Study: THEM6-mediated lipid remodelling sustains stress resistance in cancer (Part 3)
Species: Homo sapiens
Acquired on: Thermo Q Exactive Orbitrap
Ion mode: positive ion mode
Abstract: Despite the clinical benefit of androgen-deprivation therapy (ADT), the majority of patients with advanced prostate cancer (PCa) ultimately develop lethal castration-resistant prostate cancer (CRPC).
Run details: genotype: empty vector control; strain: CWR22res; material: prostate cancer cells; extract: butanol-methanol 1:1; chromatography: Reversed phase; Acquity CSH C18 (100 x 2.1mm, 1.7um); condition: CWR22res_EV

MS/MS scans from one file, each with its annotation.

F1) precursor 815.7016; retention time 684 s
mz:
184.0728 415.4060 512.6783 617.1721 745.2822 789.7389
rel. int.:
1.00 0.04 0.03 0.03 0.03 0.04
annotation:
[C5H15NO4P+] - - - - -
Result: Lipid: SM 42:1;O2 (C47H95N2O6P, [M+H]+).

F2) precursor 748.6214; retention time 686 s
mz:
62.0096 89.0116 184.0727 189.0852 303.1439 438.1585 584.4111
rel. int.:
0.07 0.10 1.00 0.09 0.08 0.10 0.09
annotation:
- - [C5H15NO4P+] - - - -
Result: Level 3: PC O-34:0 | C42H86NO7P | [M+H]+. Sum composition; the individual chains are not resolved.

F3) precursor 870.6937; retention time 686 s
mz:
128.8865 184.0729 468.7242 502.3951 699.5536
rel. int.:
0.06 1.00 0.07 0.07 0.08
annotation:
- [C5H15NO4P+] - - -
Result: PC 42:2, C50H96NO8P, [M+H]+; phosphatidylcholine by its class-specific fragments. Sum composition; the individual chains are not resolved.

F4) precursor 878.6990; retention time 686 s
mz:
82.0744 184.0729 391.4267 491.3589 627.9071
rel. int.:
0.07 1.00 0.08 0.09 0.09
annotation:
- [C5H15NO4P+] [C28H55+] - -
Result: Level 3: PC O-44:5 | C52H96NO7P | [M+H]+.

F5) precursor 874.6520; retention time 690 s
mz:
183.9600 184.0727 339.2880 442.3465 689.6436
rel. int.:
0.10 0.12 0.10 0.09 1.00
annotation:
- - [C21H39O3+] [C32H44N+] [C45H85O4+]
Result: phosphatidylserine; PS 42:1; C48H92NO10P; [M+H]+. Only the total of carbons and double bonds is known.

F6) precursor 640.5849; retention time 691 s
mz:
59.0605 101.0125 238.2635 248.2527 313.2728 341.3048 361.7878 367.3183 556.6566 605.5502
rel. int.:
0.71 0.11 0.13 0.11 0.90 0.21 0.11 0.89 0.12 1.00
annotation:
- - - - [C19H37O3+] [C21H41O3+] - [C23H43O3+] - [C39H73O4+ loss of H2O + NH3]
Result: [M+NH4]+ of DG 16:0_20:1, C39H74O5 (rule-based lipid annotation).

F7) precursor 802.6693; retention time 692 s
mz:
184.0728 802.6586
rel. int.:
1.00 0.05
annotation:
[C5H15NO4P+] [C46H93NO7P+ (precursor)]
Result: Lipid: PC O-38:1 (C46H92NO7P, [M+H]+). Sum composition; the individual chains are not resolved.

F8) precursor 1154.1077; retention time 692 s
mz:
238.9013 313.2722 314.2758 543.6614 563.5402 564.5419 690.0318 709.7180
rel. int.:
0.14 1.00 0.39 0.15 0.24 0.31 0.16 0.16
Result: Unknown.

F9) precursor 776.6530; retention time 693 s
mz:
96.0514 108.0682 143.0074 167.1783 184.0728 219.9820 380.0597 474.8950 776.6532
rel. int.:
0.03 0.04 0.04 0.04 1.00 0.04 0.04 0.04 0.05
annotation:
- - - [C12H23+] [C5H15NO4P+] - - - [C44H91NO7P+ (precursor)]
Result: ether phosphatidylcholine; PC O-36:0; C44H90NO7P; [M+H]+.

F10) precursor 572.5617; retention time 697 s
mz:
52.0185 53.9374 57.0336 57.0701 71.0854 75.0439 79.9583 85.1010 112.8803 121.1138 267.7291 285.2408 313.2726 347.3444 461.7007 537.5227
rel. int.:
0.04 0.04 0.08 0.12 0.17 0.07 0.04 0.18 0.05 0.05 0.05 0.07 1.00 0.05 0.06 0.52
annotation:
- - [C3H5O+] [C4H9+] [C5H11+] [C3H7O2+] - [C6H13+] - - - [C17H33O3+] [C19H37O3+] - - [C35H69O3+ loss of H2O + NH3]
Result: Best ion formula, uncertain: C35H74NO4+.

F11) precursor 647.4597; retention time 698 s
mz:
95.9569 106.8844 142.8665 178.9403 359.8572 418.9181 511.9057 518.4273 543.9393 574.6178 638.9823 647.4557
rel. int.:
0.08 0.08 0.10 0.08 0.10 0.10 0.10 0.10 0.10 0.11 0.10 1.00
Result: No annotation.

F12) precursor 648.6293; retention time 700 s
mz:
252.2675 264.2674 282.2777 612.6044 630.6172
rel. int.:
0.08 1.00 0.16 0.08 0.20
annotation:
[C17H34N+] [C18H34N+] [C18H36NO+] [C42H78NO+ loss of 2 H2O] [C42H80NO2+ loss of H2O]
Result: Fragments are those of a ceramide. Mass fits Cer 18:1;O2/24:1, C42H81NO3, as [M+H]+.

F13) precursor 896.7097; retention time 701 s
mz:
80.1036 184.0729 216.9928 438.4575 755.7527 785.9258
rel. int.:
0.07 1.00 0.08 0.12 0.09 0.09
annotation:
- [C5H15NO4P+] - - - -
Result: [M+H]+ of PC 44:3, C52H98NO8P (rule-based lipid annotation).

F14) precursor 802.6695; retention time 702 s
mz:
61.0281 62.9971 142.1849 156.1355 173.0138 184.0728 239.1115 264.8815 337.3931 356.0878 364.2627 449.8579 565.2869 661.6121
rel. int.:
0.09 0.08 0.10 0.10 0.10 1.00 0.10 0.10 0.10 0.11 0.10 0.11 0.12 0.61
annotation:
[C2H5O2+] - - - - [C5H15NO4P+] - - - - [C25H34NO+] - - [C43H81O4+]
Result: Lipid: PC O-38:1 (C46H92NO7P, [M+H]+). Sum composition; the individual chains are not resolved.

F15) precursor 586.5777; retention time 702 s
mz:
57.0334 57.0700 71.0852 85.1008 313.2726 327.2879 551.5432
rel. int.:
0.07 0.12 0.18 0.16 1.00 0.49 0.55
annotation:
[C3H5O+] [C4H9+] [C5H11+] [C6H13+] [C19H37O3+] - -
Result: Ion C36H76NO4+, likely [M+NH4]+ of C36H72O4; structure open. Class: Glycerolipids.

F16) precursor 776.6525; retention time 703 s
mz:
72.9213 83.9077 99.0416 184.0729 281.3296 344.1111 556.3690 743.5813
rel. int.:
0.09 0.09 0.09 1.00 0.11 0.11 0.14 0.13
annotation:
- - - [C5H15NO4P+] - - - -
Result: ether phosphatidylcholine; PC O-36:0; C44H90NO7P; [M+H]+.

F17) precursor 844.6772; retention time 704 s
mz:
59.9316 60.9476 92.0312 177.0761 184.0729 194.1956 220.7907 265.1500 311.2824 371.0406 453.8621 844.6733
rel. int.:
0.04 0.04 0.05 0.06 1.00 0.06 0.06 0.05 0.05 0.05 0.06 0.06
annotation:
- - - [C7H13O5+] [C5H15NO4P+] - - - - - - [C48H95NO8P+ (precursor)]
Result: Level 3: PC 40:1 | C48H94NO8P | [M+H]+. Only the total of carbons and double bonds is known.

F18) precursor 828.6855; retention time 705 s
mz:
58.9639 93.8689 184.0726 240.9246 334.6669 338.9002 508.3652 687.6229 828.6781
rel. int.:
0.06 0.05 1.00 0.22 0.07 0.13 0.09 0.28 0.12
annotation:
- - [C5H15NO4P+] - - - - [C45H83O4+] [C48H95NO7P+ (precursor)]
Result: [M+H]+ of PC O-40:2, C48H94NO7P (rule-based lipid annotation). Sum composition; the individual chains are not resolved.

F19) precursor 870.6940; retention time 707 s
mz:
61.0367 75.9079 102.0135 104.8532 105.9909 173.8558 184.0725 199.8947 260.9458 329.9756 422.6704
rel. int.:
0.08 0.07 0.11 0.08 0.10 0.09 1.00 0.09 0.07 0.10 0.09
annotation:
- - - - - - [C5H15NO4P+] - - - -
Result: [M+H]+ of PC 42:2, C50H96NO8P (rule-based lipid annotation). Only the total of carbons and double bonds is known.

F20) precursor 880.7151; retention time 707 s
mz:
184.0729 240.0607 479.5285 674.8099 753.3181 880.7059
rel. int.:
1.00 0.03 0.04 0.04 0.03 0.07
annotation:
[C5H15NO4P+] - - - - [C52H99NO7P+ (precursor)]
Result: Lipid: PC O-44:4 (C52H98NO7P, [M+H]+). Sum composition; the individual chains are not resolved.
